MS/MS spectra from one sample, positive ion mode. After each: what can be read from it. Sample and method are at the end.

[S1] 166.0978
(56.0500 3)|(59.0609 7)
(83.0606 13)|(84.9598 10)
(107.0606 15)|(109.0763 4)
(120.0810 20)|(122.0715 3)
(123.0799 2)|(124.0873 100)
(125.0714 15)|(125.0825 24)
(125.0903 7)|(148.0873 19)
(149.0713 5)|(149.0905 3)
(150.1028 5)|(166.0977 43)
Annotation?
C8H12N3O+; most likely C8H11N3O as [M+H]+. No structure assigned. (p = 0.87). tR 6.7 min.
Structure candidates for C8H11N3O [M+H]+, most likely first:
  N-(2,5-dimethylpyrimidin-4-yl)acetamide, CC(=O)Nc1nc(C)ncc1C (in silico) (9%)
  CC(=O)Nc1cnc(C)nc1C (in silico) (4%)
  CC(=O)Nc1nc(C)cnc1C (in silico) (4%)
  not listed (83%)
Peak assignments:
  166.0977: C8H12N3O+ (precursor)
  149.0713: C8H9N2O+ loss of NH3
  148.0873: C8H10N3+ loss of H2O
  125.0714: C6H9N2O+ loss of C2H3N
  124.0873: C6H10N3+ loss of C2H2O
  109.0763: C6H9N2+ loss of C2H3NO
  107.0606: C6H7N2+ loss of C2H5NO
  83.0606: C4H7N2+ loss of C4H5NO
  59.0609: C2H7N2+

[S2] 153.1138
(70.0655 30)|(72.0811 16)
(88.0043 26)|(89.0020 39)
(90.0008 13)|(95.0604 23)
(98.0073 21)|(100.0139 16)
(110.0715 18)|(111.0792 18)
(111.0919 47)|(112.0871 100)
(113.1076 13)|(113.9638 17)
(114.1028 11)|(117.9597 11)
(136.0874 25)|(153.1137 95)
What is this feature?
Composition C7H13N4+; not identified further. (p = 1.00). tR 6.8 min.
Peak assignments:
  153.1137: C7H13N4+ (precursor)
  136.0874: C7H10N3+ loss of NH3
  114.1028: C5H12N3+ loss of C2HN
  113.1076: C6H13N2+ loss of CN2
  112.0871: C5H10N3+ loss of C2H3N
  111.0919: C6H11N2+ loss of CH2N2
  110.0715: C5H8N3+ loss of C2H5N
  95.0604: C5H7N2+ loss of C2H6N2
  72.0811: C4H10N+ loss of C3H3N3
  70.0655: C4H8N+ loss of C3H5N3

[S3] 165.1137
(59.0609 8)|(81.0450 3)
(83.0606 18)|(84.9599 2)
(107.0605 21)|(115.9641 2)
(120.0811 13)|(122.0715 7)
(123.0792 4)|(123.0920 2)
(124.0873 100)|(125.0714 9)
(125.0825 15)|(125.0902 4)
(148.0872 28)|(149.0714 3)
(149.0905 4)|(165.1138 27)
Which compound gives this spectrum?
Composition C8H13N4+; not identified further. (p = 1.00). tR 6.8 min.
Peak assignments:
  165.1138: C8H13N4+ (precursor)
  148.0872: C8H10N3+ loss of NH3
  125.0825: C5H9N4+ loss of C3H4
  124.0873: C6H10N3+ loss of C2H3N
  122.0715: C6H8N3+ loss of C2H5N
  107.0605: C6H7N2+ loss of C2H6N2
  83.0606: C4H7N2+ loss of C4H6N2
  59.0609: C2H7N2+

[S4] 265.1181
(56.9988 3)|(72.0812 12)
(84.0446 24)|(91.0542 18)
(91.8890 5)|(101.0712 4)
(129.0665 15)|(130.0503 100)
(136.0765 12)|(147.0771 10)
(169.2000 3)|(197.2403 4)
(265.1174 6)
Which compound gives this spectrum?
Level 2: Phenylacetylglutamine | C13H16N2O4 | [M+H]+ | NC(=O)CCC(NC(=O)Cc1ccccc1)C(=O)O. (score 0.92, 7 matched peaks). tR 2.1 min.
Peak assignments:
  265.1174: C13H17N2O4+ (precursor)
  147.0771: C5H11N2O3+ from *NC(CCC(N)=O)C(=O)O
  136.0765: C8H10NO+ from *NC(=O)Cc1ccccc1
  130.0503: C5H8NO3+ from *C(CCC(N)=O)C(=O)O
  129.0665: C5H9N2O2+
  101.0712: C4H9N2O+
  91.0542: C7H7+ benzyl/tropylium
  84.0446: C4H6NO+

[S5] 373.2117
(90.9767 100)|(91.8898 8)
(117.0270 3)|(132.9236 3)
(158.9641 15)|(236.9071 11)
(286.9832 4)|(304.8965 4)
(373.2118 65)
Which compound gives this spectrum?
Unassigned. tR 6.5 min.

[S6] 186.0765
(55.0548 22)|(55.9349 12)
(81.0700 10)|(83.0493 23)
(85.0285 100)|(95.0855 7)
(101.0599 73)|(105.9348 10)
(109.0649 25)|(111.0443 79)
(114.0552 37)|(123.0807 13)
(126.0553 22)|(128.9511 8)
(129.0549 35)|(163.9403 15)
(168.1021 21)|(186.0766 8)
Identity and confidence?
Ion formula probably C8H12NO4+. (p = 0.53). tR 2.3 min.
Peak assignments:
  186.0766: C8H12NO4+ (precursor)
  129.0549: C6H9O3+ loss of C2H3NO
  126.0553: C6H8NO2+ loss of C2H4O2
  114.0552: C5H8NO2+ loss of C3H4O2
  111.0443: C6H7O2+ loss of C2H5NO2
  109.0649: C7H9O+ loss of CH3NO3
  101.0599: C5H9O2+ loss of C3H3NO2
  95.0855: C7H11+ loss of CHNO4
  85.0285: C4H5O2+
  83.0493: C5H7O+
  81.0700: C6H9+
  55.0548: C4H7+

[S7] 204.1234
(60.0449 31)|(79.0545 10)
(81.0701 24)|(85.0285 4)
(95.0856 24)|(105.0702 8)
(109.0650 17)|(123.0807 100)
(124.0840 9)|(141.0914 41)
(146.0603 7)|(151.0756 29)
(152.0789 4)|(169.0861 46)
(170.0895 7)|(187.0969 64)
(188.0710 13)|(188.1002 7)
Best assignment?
Composition C9H18NO4+; not identified further. (p = 1.00). tR 2.4 min.
Peak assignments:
  187.0969: C9H15O4+ loss of NH3
  169.0861: C9H13O3+ loss of H2O + NH3
  151.0756: C9H11O2+ loss of 2 H2O + NH3
  141.0914: C8H13O2+ loss of CH5NO2
  123.0807: C8H11O+ loss of CH7NO3
  109.0650: C7H9O+ loss of C2H9NO3
  105.0702: C8H9+ loss of CH9NO4
  95.0856: C7H11+
  85.0285: C4H5O2+
  81.0701: C6H9+
  79.0545: C6H7+

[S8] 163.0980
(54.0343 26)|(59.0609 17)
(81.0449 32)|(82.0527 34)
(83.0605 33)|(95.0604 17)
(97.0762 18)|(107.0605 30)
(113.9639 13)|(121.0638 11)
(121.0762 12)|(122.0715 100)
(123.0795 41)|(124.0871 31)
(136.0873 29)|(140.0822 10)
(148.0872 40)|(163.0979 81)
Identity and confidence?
Composition C8H11N4+; not identified further. (p = 1.00). tR 6.9 min.
Peak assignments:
  163.0979: C8H11N4+ (precursor)
  136.0873: C7H10N3+ loss of HCN
  124.0871: C6H10N3+ loss of C2HN
  123.0795: C6H9N3+•
  122.0715: C6H8N3+ loss of C2H3N
  121.0762: C7H9N2+ loss of CH2N2
  121.0638: C6H7N3+•
  107.0605: C6H7N2+ loss of C2H4N2
  97.0762: C5H9N2+ loss of C3H2N2
  95.0604: C5H7N2+ loss of C3H4N2
  83.0605: C4H7N2+ loss of C4H4N2
  81.0449: C4H5N2+ loss of C4H6N2
  59.0609: C2H7N2+
  54.0343: C3H4N+

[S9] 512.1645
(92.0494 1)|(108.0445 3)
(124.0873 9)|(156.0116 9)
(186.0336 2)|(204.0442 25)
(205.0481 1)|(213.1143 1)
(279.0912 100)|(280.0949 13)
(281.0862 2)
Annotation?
No annotation. tR 2.4 min.

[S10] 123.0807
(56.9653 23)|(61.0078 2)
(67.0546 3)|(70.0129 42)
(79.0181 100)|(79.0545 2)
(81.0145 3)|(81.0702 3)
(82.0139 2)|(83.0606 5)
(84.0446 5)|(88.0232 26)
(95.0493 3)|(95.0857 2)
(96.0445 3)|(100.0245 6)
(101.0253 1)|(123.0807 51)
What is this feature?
C8H11O+; most likely C8H10O as [M+H]+. No structure assigned. (p = 0.99). tR 3.2 min.
Peak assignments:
  123.0807: C8H11O+ (precursor)
  79.0181: C5H3O+ loss of C3H8

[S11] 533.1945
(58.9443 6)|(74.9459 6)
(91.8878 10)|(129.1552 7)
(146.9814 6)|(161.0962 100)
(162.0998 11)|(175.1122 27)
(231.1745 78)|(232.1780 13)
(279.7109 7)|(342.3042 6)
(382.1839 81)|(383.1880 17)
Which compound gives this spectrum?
Unassigned. tR 6.8 min.

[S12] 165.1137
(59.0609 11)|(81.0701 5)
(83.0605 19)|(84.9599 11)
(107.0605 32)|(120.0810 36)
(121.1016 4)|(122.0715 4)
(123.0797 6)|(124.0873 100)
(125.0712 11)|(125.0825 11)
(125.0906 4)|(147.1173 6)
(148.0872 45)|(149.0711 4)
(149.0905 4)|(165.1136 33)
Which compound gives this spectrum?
Composition C8H13N4+; not identified further. (p = 1.00). tR 6.6 min.
Peak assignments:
  165.1136: C8H13N4+ (precursor)
  148.0872: C8H10N3+ loss of NH3
  125.0825: C5H9N4+ loss of C3H4
  124.0873: C6H10N3+ loss of C2H3N
  122.0715: C6H8N3+ loss of C2H5N
  107.0605: C6H7N2+ loss of C2H6N2
  83.0605: C4H7N2+ loss of C4H6N2
  81.0701: C6H9+ loss of C2H4N4
  59.0609: C2H7N2+

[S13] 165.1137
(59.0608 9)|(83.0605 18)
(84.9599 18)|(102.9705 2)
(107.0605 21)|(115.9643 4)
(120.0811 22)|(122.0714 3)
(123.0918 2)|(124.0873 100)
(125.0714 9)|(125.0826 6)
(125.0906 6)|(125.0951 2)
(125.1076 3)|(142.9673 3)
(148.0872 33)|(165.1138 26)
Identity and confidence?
Composition C8H13N4+; not identified further. (p = 1.00). tR 6.4 min.
Peak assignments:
  165.1138: C8H13N4+ (precursor)
  148.0872: C8H10N3+ loss of NH3
  125.0826: C5H9N4+ loss of C3H4
  124.0873: C6H10N3+ loss of C2H3N
  107.0605: C6H7N2+ loss of C2H6N2
  83.0605: C4H7N2+ loss of C4H6N2
  59.0608: C2H7N2+

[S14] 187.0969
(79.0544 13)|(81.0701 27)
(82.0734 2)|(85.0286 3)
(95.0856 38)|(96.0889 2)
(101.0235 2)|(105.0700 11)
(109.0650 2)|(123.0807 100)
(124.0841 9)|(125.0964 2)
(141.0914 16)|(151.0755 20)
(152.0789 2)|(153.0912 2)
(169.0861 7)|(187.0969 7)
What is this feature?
Composition C9H15O4+; not identified further. (p = 1.00). tR 2.4 min.
Peak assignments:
  187.0969: C9H15O4+ (precursor)
  169.0861: C9H13O3+ loss of H2O
  151.0755: C9H11O2+ loss of 2 H2O
  141.0914: C8H13O2+ loss of CH2O2
  123.0807: C8H11O+ loss of CH2O2 + H2O
  105.0700: C8H9+ loss of CH6O4
  95.0856: C7H11+ loss of C2H4O4
  81.0701: C6H9+
  79.0544: C6H7+

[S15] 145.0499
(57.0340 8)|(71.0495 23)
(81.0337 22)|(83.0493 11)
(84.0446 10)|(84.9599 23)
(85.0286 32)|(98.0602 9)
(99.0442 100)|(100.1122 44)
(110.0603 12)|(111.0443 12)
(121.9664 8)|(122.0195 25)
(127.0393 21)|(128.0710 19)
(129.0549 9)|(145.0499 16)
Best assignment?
Composition C6H9O4+; not identified further. (p = 1.00). tR 1.8 min.
Peak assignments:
  145.0499: C6H9O4+ (precursor)
  127.0393: C6H7O3+ loss of H2O
  99.0442: C5H7O2+ loss of CH2O2
  85.0286: C4H5O2+ loss of C2H4O2
  83.0493: C5H7O+ loss of CH2O3
  81.0337: C5H5O+ loss of CH2O2 + H2O
  71.0495: C4H7O+ loss of C2H2O3
  57.0340: C3H5O+ loss of C3H4O3

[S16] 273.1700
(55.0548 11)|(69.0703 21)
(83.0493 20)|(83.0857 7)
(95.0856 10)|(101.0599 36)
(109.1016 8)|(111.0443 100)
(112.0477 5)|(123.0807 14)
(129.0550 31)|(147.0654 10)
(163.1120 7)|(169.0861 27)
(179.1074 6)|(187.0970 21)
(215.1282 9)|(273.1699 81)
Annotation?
Composition C14H25O5+; not identified further. (p = 0.98). tR 3.3 min.
Peak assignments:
  273.1699: C14H25O5+ (precursor)
  215.1282: C11H19O4+ loss of C3H6O
  187.0970: C9H15O4+ loss of C5H10O
  179.1074: C11H15O2+ loss of C3H10O3
  169.0861: C9H13O3+
  163.1120: C11H15O+
  147.0654: C6H11O4+
  129.0550: C6H9O3+
  123.0807: C8H11O+
  111.0443: C6H7O2+
  109.1016: C8H13+
  101.0599: C5H9O2+
  95.0856: C7H11+
  83.0857: C6H11+
  83.0493: C5H7O+
  69.0703: C5H9+
  55.0548: C4H7+

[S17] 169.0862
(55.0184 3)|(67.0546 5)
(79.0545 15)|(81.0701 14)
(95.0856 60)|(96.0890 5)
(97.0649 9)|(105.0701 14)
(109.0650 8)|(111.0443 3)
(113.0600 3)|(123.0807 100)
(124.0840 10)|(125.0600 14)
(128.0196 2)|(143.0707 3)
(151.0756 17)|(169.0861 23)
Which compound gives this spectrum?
Composition C9H13O3+; not identified further. (p = 1.00). tR 1.7 min.
Peak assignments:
  169.0861: C9H13O3+ (precursor)
  151.0756: C9H11O2+ loss of H2O
  125.0600: C7H9O2+ loss of C2H4O
  123.0807: C8H11O+ loss of CH2O2
  109.0650: C7H9O+ loss of C2H4O2
  105.0701: C8H9+ loss of CH2O2 + H2O
  97.0649: C6H9O+ loss of C3H4O2
  95.0856: C7H11+ loss of C2H2O3
  81.0701: C6H9+ loss of C3H4O3
  79.0545: C6H7+ loss of C3H6O3
  67.0546: C5H7+

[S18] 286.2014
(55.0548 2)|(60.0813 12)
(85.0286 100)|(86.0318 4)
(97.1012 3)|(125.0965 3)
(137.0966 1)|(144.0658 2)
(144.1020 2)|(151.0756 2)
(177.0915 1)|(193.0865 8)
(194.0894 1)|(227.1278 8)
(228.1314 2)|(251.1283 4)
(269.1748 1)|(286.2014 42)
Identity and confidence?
Composition C15H28NO4+; not identified further. (p = 1.00). tR 3.3 min.
Peak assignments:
  286.2014: C15H28NO4+ (precursor)
  227.1278: C12H19O4+ loss of C3H9N
  85.0286: C4H5O2+
  60.0813: C3H10N+

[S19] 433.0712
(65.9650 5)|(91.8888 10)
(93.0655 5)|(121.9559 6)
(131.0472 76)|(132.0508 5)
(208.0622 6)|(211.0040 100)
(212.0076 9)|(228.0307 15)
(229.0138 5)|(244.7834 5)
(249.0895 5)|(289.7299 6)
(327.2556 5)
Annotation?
Unknown. tR 2.3 min.

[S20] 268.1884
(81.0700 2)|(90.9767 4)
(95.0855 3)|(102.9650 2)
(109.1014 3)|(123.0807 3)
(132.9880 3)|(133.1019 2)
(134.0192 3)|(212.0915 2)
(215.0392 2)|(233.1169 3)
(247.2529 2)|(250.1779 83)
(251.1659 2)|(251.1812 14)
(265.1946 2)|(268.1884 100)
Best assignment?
No confident match or formula. tR 4.2 min.

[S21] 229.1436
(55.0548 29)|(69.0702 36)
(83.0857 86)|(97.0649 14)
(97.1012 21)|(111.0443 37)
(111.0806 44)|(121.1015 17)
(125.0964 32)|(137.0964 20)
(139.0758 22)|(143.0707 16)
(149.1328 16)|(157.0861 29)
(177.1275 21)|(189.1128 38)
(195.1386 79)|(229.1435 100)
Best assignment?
Composition C12H21O4+; not identified further. (p = 0.91). tR 3.6 min.
Peak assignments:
  229.1435: C12H21O4+ (precursor)
  189.1128: C9H17O4+ loss of C3H4
  157.0861: C8H13O3+ loss of C4H8O
  149.1328: C11H17+ loss of CH4O4
  143.0707: C7H11O3+ loss of C5H10O
  139.0758: C8H11O2+ loss of C4H10O2
  137.0964: C9H13O+ loss of C3H8O3
  125.0964: C8H13O+
  121.1015: C9H13+
  111.0806: C7H11O+
  111.0443: C6H7O2+
  97.1012: C7H13+
  97.0649: C6H9O+
  83.0857: C6H11+
  69.0702: C5H9+
  55.0548: C4H7+

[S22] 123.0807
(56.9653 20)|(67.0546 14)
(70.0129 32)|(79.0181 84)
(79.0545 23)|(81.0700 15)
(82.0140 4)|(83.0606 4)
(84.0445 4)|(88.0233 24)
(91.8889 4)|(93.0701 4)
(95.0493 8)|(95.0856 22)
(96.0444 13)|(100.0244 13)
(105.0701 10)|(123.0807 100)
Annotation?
C8H11O+; most likely C8H10O as [M+H]+. No structure assigned. (p = 0.97). tR 2.4 min.
Peak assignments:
  123.0807: C8H11O+ (precursor)
  105.0701: C8H9+ loss of H2O
  95.0856: C7H11+ loss of CO
  95.0493: C6H7O+ loss of C2H4
  93.0701: C7H9+ loss of CH2O
  81.0700: C6H9+ loss of C2H2O
  79.0545: C6H7+ loss of C2H4O
  79.0181: C5H3O+ loss of C3H8
  67.0546: C5H7+ loss of C3H4O

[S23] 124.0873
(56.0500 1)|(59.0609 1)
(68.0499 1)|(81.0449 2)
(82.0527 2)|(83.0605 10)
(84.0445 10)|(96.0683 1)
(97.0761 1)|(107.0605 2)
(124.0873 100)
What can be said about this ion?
Composition C6H10N3+; not identified further. (p = 0.96). tR 6.7 min.
Peak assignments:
  124.0873: C6H10N3+ (precursor)
  107.0605: C6H7N2+ loss of NH3
  97.0761: C5H9N2+ loss of HCN
  83.0605: C4H7N2+ loss of C2H3N
  81.0449: C4H5N2+ loss of C2H5N
  68.0499: C4H6N+ loss of C2H4N2
  59.0609: C2H7N2+ loss of C4H3N
  56.0500: C3H6N+ loss of C3H4N2

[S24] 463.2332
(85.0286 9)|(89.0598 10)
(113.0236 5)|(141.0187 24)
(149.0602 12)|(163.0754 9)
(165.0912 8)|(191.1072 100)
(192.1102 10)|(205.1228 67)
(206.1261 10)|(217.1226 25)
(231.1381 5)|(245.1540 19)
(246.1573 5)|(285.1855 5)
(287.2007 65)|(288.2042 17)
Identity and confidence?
Composition C25H35O8+; not identified further. (p = 0.98). tR 4.8 min.
Peak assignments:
  287.2007: C19H27O2+
  285.1855: C19H25O2+
  245.1540: C16H21O2+
  231.1381: C15H19O2+
  217.1226: C14H17O2+
  205.1228: C13H17O2+
  191.1072: C12H15O2+
  165.0912: C10H13O2+
  163.0754: C10H11O2+
  149.0602: C9H9O2+
  141.0187: C6H5O4+
  113.0236: C5H5O3+
  89.0598: C4H9O2+
  85.0286: C4H5O2+

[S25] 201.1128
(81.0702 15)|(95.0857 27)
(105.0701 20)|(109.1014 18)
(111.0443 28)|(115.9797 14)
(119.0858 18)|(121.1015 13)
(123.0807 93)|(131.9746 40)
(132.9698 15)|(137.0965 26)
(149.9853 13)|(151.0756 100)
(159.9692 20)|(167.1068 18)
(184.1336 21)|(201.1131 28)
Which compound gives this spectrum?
C10H17O4+; most likely C10H16O4 as [M+H]+. No structure assigned. (p = 0.92). tR 2.9 min.
Peak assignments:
  201.1131: C10H17O4+ (precursor)
  151.0756: C9H11O2+ loss of CH6O2
  137.0965: C9H13O+ loss of CH2O2 + H2O
  123.0807: C8H11O+ loss of C2H6O3
  121.1015: C9H13+ loss of CH4O4
  119.0858: C9H11+ loss of CH6O4
  111.0443: C6H7O2+ loss of C4H10O2
  109.1014: C8H13+ loss of C2H4O4
  105.0701: C8H9+ loss of C2H8O4
  95.0857: C7H11+
  81.0702: C6H9+

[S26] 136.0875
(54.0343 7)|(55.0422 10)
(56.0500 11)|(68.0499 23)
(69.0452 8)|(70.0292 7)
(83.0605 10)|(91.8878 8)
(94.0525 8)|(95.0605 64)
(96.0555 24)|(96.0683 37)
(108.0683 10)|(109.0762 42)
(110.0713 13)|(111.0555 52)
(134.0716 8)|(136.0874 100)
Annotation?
Composition C7H10N3+; not identified further. (p = 0.94). tR 6.8 min.
Peak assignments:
  136.0874: C7H10N3+ (precursor)
  110.0713: C5H8N3+ loss of C2H2
  109.0762: C6H9N2+ loss of HCN
  108.0683: C6H8N2+•
  96.0555: C4H6N3+ loss of C3H4
  95.0605: C5H7N2+ loss of C2H3N
  94.0525: C5H6N2+•
  83.0605: C4H7N2+ loss of C3H3N
  69.0452: C3H5N2+ loss of C4H5N
  68.0499: C4H6N+ loss of C3H4N2
  56.0500: C3H6N+ loss of C4H4N2
  54.0343: C3H4N+ loss of C4H6N2

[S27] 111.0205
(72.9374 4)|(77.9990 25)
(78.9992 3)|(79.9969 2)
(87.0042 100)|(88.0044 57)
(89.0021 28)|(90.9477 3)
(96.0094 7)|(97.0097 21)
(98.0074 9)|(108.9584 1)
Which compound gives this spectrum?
No confident match or formula. tR 5.5 min.

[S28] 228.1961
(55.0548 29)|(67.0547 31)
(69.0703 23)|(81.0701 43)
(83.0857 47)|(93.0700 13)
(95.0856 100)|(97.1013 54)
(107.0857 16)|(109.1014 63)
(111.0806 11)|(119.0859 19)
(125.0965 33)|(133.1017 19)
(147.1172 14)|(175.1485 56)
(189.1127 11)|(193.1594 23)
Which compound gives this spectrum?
Composition C13H26NO2+; not identified further. (p = 1.00). tR 4.0 min.
Peak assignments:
  193.1594: C13H21O+ loss of H2O + NH3
  175.1485: C13H19+ loss of 2 H2O + NH3
  147.1172: C11H15+ loss of C2H11NO2
  133.1017: C10H13+ loss of C3H13NO2
  125.0965: C8H13O+
  119.0859: C9H11+
  111.0806: C7H11O+
  109.1014: C8H13+
  107.0857: C8H11+
  97.1013: C7H13+
  95.0856: C7H11+
  93.0700: C7H9+
  83.0857: C6H11+
  81.0701: C6H9+
  69.0703: C5H9+
  67.0547: C5H7+
  55.0548: C4H7+

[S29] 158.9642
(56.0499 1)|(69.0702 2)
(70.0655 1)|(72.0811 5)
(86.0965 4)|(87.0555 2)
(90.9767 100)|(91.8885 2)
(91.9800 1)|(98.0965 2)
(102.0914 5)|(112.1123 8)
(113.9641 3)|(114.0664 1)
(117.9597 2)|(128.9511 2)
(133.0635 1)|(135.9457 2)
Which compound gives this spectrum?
Unassigned. tR 6.7 min.

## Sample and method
Organism or sample type: Homo sapiens
Acquired on: Q Exactive
Study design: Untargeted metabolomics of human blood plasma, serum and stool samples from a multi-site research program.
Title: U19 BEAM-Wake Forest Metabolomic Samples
